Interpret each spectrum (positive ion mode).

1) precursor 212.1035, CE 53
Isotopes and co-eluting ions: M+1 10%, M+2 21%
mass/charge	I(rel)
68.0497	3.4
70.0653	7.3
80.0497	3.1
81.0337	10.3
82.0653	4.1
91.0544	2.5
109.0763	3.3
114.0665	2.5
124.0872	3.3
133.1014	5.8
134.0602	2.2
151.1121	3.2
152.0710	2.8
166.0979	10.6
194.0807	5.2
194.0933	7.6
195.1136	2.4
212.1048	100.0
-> Ion formula C9H14N3O3+; adduct and structure open. It comes off at 7.7 min.
Assigned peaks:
212.1048: C9H14N3O3+ (precursor)
194.0933: C9H12N3O2+ (loss of H2O)
166.0979: C8H12N3O+ (loss of CH2O2)
152.0710: C8H10NO2+ (loss of CH4N2O)
134.0602: C8H8NO+ (loss of CH6N2O2)
124.0872: C6H10N3+ (loss of C3H4O3)
114.0665: C4H8N3O+ (loss of C5H6O2)
109.0763: C6H9N2+
91.0544: C7H7+
82.0653: C5H8N+
81.0337: C5H5O+
80.0497: C5H6N+
70.0653: C4H8N+
68.0497: C4H6N+

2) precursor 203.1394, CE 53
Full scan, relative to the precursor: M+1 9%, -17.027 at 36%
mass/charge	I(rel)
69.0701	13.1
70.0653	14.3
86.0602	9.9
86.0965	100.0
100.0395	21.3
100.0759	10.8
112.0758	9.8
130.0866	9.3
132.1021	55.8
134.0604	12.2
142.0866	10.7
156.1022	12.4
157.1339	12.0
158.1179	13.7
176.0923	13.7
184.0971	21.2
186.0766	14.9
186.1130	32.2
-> Ion formula C9H19N2O3+; adduct and structure open. It comes off at 7.8 min.
Assigned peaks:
186.1130: C9H16NO3+ (loss of NH3)
158.1179: C8H16NO2+ (loss of CH3NO)
157.1339: C8H17N2O+ (loss of CH2O2)
156.1022: C8H14NO2+ (loss of CH5NO)
142.0866: C7H12NO2+ (loss of C2H7NO)
132.1021: C6H14NO2+ (loss of C3H5NO)
130.0866: C6H12NO2+ (loss of C3H7NO)
112.0758: C6H10NO+ (loss of C3H9NO2)
100.0759: C5H10NO+
100.0395: C4H6NO2+
86.0965: C5H12N+
86.0602: C4H8NO+
70.0653: C4H8N+
69.0701: C5H9+

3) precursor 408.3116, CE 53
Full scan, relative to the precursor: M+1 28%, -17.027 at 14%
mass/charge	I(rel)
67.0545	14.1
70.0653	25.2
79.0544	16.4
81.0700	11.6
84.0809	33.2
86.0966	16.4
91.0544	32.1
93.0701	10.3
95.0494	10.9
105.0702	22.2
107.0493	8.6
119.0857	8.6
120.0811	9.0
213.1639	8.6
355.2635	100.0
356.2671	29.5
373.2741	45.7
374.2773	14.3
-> Ion formula C24H42NO4+; adduct and structure open. Class: Steroids and steroid derivatives. It comes off at 7.8 min.
Assigned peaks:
373.2741: C24H37O3+ (loss of H2O + NH3)
355.2635: C24H35O2+ (loss of 2 H2O + NH3)
213.1639: C16H21+
119.0857: C9H11+
107.0493: C7H7O+
105.0702: C8H9+
95.0494: C6H7O+
93.0701: C7H9+
91.0544: C7H7+
81.0700: C6H9+
79.0544: C6H7+
67.0545: C5H7+

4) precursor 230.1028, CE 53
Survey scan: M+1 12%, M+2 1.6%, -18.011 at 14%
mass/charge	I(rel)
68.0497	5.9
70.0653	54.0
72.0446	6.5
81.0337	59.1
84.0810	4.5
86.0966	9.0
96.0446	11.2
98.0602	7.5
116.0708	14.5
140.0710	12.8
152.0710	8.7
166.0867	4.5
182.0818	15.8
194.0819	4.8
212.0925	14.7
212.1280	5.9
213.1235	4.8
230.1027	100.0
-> Ion formula C10H16NO5+; adduct and structure open. It comes off at 7.7 min.
Assigned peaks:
230.1027: C10H16NO5+ (precursor)
212.0925: C10H14NO4+ (loss of H2O)
194.0819: C10H12NO3+ (loss of 2 H2O)
182.0818: C9H12NO3+ (loss of CH4O2)
166.0867: C9H12NO2+ (loss of CH2O2 + H2O)
152.0710: C8H10NO2+ (loss of C2H6O3)
140.0710: C7H10NO2+ (loss of C3H6O3)
116.0708: C5H10NO2+
98.0602: C5H8NO+
96.0446: C5H6NO+
86.0966: C5H12N+
84.0810: C5H10N+
81.0337: C5H5O+
72.0446: C3H6NO+
70.0653: C4H8N+
68.0497: C4H6N+

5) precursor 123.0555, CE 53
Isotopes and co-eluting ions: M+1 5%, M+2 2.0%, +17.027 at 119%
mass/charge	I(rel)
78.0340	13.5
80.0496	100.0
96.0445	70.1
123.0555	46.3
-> Putatively Nicotinamide (C6H6N2O, [M+H]+): NC(=O)c1cccnc1 Could also be Isonicotinamide (NC(=O)c1ccncc1). It comes off at 7.8 min.
Assigned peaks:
123.0555: C6H7N2O+ (precursor)
96.0445: C5H6NO+ (loss of HCN)
80.0496: C5H6N+ (loss of HNCO)
78.0340: C5H4N+ (loss of CH3NO)

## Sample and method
Species named by the depositors: Mus musculus
Instrument: Thermo Q Exactive Orbitrap
Preparation in this study: Stool homogenized in 50% acetonitrile, extracted with cold methanol containing labelled internal standards; 10 uL injected on HILIC (ZIC-pHILIC) LC-MS, Q Exactive Orbitrap, full scan with polarity switching, 85-1275 m/z; IDEOM processing.
This injection: material: Feces; chromatography: HILIC; Merck SeQuant ZIC-pHILIC (150 x 2.1mm,5um)
Dataset: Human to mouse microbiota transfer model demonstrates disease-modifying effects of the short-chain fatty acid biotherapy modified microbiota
